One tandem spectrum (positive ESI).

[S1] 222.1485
tall: m/z 222.149 [C13H20NO2+ precursor] / 190.123 [C12H16NO+]
short: m/z 176.980 / 150.088 / 152.863 / 58.066 [C3H8N+] / 82.026 / 63.047
Annotation?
Ion formula C13H20NO2+; adduct and structure open. (p = 0.97). Retention 2.9 min.

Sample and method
Source: Homo sapiens
MS platform: Q Exactive
This injection: method: C18 positive mode Q Exactive; clinical group: sleep deprivation; material: blood plasma; extract: methanol-water (4:1); time: Visit2; sampling clock time: 17:20
Dataset: ONR Primary - Human-Plasma
